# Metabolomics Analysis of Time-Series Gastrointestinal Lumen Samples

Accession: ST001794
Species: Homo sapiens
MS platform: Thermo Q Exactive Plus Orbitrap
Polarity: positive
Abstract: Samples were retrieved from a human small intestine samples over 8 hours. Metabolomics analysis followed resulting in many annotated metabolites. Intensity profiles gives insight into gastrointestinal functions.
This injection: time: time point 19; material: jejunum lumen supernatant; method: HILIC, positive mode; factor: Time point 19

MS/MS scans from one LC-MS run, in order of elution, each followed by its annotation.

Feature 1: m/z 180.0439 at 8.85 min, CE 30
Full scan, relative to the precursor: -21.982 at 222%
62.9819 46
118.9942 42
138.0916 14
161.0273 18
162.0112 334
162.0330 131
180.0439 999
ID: No annotation.

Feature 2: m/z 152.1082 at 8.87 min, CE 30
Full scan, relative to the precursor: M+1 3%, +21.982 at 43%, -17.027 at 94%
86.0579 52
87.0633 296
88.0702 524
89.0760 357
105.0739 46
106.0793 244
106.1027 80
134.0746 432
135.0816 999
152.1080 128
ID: Unknown.

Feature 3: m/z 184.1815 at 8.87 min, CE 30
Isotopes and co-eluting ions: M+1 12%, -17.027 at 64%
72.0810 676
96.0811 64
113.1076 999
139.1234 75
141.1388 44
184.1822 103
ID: Ion formula C10H22N3+; adduct and structure open. (p = 1.00)

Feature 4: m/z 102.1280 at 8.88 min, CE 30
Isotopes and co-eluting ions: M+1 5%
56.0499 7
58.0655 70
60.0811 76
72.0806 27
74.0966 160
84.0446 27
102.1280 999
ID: Ion formula C6H16N+; adduct and structure open. Likely class: Organonitrogen compounds. (p = 1.00)

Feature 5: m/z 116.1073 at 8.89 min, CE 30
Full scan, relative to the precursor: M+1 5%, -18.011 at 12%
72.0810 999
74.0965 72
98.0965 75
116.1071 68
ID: Ion formula C6H14NO+; adduct and structure open. (p = 1.00)

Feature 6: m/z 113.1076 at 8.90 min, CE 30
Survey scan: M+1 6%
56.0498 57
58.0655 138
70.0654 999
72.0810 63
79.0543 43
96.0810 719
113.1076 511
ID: Ion formula C6H13N2+; adduct and structure open. (p = 1.00)

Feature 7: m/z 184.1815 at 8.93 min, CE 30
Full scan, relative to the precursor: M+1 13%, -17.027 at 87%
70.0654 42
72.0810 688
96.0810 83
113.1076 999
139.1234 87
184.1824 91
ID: Ion formula C10H22N3+; adduct and structure open. (p = 1.00)

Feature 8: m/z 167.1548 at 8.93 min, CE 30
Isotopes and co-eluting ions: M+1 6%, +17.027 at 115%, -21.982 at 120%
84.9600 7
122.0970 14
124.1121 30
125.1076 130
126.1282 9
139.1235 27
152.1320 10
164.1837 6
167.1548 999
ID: Ion formula C10H19N2+; adduct and structure open. (p = 1.00)

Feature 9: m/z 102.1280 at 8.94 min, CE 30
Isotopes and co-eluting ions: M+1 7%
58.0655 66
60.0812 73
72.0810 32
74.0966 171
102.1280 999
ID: Ion formula C6H16N+; adduct and structure open. Likely class: Organonitrogen compounds. (p = 1.00)

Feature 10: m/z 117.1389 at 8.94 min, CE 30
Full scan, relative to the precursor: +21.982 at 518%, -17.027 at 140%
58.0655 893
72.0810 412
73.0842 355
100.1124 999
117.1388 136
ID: C6H17N2+; most likely C6H16N2 as [M+H]+. No structure assigned. Likely class: Organonitrogen compounds. (p = 0.98)

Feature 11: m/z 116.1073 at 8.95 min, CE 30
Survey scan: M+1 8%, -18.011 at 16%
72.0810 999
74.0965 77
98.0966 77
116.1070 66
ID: Ion formula C6H14NO+; adduct and structure open. (p = 1.00)

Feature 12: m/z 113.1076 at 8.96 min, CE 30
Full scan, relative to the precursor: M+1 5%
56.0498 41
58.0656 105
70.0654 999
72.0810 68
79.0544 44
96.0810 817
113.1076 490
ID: Ion formula C6H13N2+; adduct and structure open. (p = 1.00)

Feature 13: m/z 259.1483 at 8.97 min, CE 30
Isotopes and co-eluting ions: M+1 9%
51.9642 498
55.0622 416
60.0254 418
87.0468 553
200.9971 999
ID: No annotation.

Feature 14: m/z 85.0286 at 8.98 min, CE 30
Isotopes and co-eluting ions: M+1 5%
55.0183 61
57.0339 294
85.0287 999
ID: Ion formula C4H5O2+; adduct and structure open. (p = 0.99)

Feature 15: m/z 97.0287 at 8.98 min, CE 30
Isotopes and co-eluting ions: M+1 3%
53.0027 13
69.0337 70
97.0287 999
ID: Ion formula C5H5O2+; adduct and structure open. (p = 0.99)

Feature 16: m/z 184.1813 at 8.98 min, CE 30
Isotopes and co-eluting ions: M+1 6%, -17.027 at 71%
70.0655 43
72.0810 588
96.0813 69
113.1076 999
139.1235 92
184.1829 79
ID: Ion formula C10H22N3+; adduct and structure open. (p = 1.00)

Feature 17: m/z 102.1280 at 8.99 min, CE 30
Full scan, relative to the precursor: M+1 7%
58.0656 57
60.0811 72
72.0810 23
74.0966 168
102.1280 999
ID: Ion formula C6H16N+; adduct and structure open. Likely class: Organonitrogen compounds. (p = 1.00)

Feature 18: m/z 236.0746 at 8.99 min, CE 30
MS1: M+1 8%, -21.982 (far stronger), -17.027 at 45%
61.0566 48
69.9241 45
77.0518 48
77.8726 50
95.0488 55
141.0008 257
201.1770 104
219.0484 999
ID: Best structure, with high confidence: Diphenylsulfone, O=S(=O)(c1ccccc1)c1ccccc1 (C12H10O2S, [M+NH4]+). Likely class: Benzene and substituted derivatives. (p = 0.94).
Ranked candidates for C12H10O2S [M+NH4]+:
Diphenylsulfone, O=S(=O)(c1ccccc1)c1ccccc1 (0.94)
something else (0.06)

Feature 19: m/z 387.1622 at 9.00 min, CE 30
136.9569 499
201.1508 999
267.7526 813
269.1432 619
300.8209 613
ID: No confident match or formula.

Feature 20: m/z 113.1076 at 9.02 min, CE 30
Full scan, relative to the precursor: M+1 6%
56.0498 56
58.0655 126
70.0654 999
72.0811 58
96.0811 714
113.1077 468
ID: Ion formula C6H13N2+; adduct and structure open. (p = 1.00)

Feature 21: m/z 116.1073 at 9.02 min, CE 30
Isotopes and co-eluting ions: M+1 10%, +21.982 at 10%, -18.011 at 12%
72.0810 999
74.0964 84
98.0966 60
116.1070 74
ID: Ion formula C6H14NO+; adduct and structure open. (p = 1.00)

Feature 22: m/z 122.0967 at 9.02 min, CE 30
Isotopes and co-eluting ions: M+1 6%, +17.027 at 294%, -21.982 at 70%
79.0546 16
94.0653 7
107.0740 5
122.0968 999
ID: C8H12N+; most likely C8H11N as [M+H]+. No structure assigned. (p = 0.97).
Ranked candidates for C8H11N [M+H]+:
5-Ethyl-2-methylpyridine, CCc1ccc(C)nc1 (0.37)
2,4,6-Trimethylpyridine, Cc1cc(C)nc(C)c1 (0.09)
2,6-Xylidine, Cc1cccc(C)c1N (0.04)
something else (0.50)

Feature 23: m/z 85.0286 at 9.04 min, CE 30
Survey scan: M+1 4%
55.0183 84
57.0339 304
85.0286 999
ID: Ion formula C4H5O2+; adduct and structure open. (p = 0.99)

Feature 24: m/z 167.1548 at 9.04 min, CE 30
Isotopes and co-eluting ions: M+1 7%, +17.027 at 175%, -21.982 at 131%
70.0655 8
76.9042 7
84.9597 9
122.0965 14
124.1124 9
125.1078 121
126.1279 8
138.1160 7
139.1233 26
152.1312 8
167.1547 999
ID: Ion formula C10H19N2+; adduct and structure open. (p = 0.99)

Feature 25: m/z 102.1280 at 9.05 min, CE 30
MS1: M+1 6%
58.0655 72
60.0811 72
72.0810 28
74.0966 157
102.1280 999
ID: Ion formula C6H16N+; adduct and structure open. Likely class: Organonitrogen compounds. (p = 1.00)
